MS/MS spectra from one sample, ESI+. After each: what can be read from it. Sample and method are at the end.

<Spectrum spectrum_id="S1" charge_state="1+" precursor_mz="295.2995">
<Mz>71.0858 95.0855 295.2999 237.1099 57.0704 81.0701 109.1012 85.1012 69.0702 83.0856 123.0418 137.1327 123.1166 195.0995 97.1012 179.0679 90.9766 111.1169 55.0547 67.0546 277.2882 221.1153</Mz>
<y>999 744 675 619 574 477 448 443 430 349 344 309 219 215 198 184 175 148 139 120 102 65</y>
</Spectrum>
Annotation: Composition C20H39O+; not identified further. Confidence 1.00. It comes off at 7.1 min.
Peak assignments: 55.0547 C4H7+; 57.0704 C4H9+; 67.0546 C5H7+; 69.0702 C5H9+; 71.0858 C5H11+; 81.0701 C6H9+; 83.0856 C6H11+; 85.1012 C6H13+; 95.0855 C7H11+; 97.1012 C7H13+ (C13H26O lost); 109.1012 C8H13+ (C12H26O lost); 111.1169 C8H15+ (C12H24O lost); 123.1166 C9H15+ (C11H24O lost); 137.1327 C10H17+ (C10H22O lost); 277.2882 C20H37+ (H2O lost); 295.2999 C20H39O+ (precursor)

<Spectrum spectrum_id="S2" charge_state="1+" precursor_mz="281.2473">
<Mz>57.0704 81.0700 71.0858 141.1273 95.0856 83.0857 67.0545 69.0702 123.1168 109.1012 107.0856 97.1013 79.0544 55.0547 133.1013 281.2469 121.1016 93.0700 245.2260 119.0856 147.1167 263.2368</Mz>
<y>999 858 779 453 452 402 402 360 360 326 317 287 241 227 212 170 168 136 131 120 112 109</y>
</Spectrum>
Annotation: Composition C18H33O2+; not identified further. Confidence 1.00. It comes off at 7.1 min.
Peak assignments: 55.0547 C4H7+; 57.0704 C4H9+; 67.0545 C5H7+; 69.0702 C5H9+; 71.0858 C5H11+; 79.0544 C6H7+; 81.0700 C6H9+; 83.0857 C6H11+ (C12H22O2 lost); 93.0700 C7H9+ (C11H24O2 lost); 95.0856 C7H11+ (C11H22O2 lost); 97.1013 C7H13+ (C11H20O2 lost); 107.0856 C8H11+ (C10H22O2 lost); 109.1012 C8H13+ (C10H20O2 lost); 119.0856 C9H11+ (C9H22O2 lost); 121.1016 C9H13+ (C9H20O2 lost); 123.1168 C9H15+ (C9H18O2 lost); 133.1013 C10H13+ (C8H20O2 lost); 141.1273 C9H17O+ (C9H16O lost); 147.1167 C11H15+ (C7H18O2 lost); 245.2260 C18H29+ (2 H2O lost); 263.2368 C18H31O+ (H2O lost); 281.2469 C18H33O2+ (precursor)

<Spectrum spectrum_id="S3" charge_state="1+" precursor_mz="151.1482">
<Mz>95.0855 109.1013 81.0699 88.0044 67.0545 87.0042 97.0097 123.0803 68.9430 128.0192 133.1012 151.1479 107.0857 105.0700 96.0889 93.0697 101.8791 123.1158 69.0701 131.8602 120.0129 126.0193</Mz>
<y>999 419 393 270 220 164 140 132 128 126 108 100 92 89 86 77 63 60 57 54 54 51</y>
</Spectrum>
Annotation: Composition C11H19+; not identified further. Confidence 1.00. It comes off at 7.1 min.
Peak assignments: 67.0545 C5H7+ (C6H12 lost); 69.0701 C5H9+ (C6H10 lost); 81.0699 C6H9+ (C5H10 lost); 93.0697 C7H9+ (C4H10 lost); 95.0855 C7H11+ (C4H8 lost); 107.0857 C8H11+ (C3H8 lost); 109.1013 C8H13+ (C3H6 lost); 151.1479 C11H19+ (precursor)

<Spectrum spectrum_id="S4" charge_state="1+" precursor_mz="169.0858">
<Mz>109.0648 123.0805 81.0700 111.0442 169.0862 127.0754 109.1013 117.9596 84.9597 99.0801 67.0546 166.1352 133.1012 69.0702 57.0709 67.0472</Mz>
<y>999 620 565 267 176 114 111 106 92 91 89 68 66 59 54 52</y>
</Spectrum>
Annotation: C9H13O3+; most likely C9H12O3 as [M+H]+. No structure assigned. Confidence 0.93. It comes off at 7.1 min.
Ranked candidates for C9H12O3 [M+H]+: 3-methyl-2-(3-oxobutyl)-2H-furan-5-one, CC(=O)CCC1OC(=O)C=C1C (40%); 3,5-dimethyl-5-(2-oxopropyl)furan-2-one, CC(=O)CC1(C)C=C(C)C(=O)O1 (10%); CC(=O)CCC1=C(C)COC1=O (in silico) (5%); none of these (45%)
Peak assignments: 67.0546 C5H7+ (C4H6O3 lost); 69.0702 C5H9+ (C4H4O3 lost); 81.0700 C6H9+ (C3H4O3 lost); 99.0801 C6H11O+ (C3H2O2 lost); 109.0648 C7H9O+ (C2H4O2 lost); 111.0442 C6H7O2+ (C3H6O lost); 123.0805 C8H11O+ (CH2O2 lost); 127.0754 C7H11O2+ (C2H2O lost); 169.0862 C9H13O3+ (precursor)

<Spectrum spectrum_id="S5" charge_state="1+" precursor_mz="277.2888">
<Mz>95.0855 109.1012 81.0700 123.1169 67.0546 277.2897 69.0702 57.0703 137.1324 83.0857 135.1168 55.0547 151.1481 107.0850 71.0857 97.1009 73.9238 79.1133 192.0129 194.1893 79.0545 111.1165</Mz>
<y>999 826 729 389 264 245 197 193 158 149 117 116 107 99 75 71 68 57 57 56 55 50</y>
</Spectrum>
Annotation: Composition C20H37+; not identified further. Confidence 1.00. It comes off at 7.1 min.
Ranked candidates for C20H38O [M+H-H2O]+: 3,11,15-trimethyl-7-methylidenehexadec-2-en-1-ol, C=C(CCCC(C)=CCO)CCCC(C)CCCC(C)C (7%); 3,7,11,15-tetramethylhexadec-1-yn-3-ol, C#CC(C)(O)CCCC(C)CCCC(C)CCCC(C)C (4%); 2,6,11,15-tetramethylhexadeca-2,6-dien-8-ol, CC(C)=CCCC(C)=CC(O)CCC(C)CCCC(C)C (4%); none of these (85%)
Peak assignments: 55.0547 C4H7+; 57.0703 C4H9+; 67.0546 C5H7+; 69.0702 C5H9+; 71.0857 C5H11+; 79.0545 C6H7+ (C14H30 lost); 81.0700 C6H9+ (C14H28 lost); 83.0857 C6H11+ (C14H26 lost); 95.0855 C7H11+ (C13H26 lost); 97.1009 C7H13+ (C13H24 lost); 107.0850 C8H11+ (C12H26 lost); 109.1012 C8H13+ (C12H24 lost); 111.1165 C8H15+ (C12H22 lost); 123.1169 C9H15+ (C11H22 lost); 135.1168 C10H15+ (C10H22 lost); 137.1324 C10H17+ (C10H20 lost); 151.1481 C11H19+ (C9H18 lost); 277.2897 C20H37+ (precursor)

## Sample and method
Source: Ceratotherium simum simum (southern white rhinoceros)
MS platform: Q Exactive
Extract: methanol-water (1:1)
Material: feces
Health: healthy
Latitude and longitude as deposited: 32.88 N, 117.23 W
Sex: female
Setting: zoo
Method: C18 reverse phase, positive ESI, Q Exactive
Data set: SD Zoo - Rhino fecal samples 2019
Accession: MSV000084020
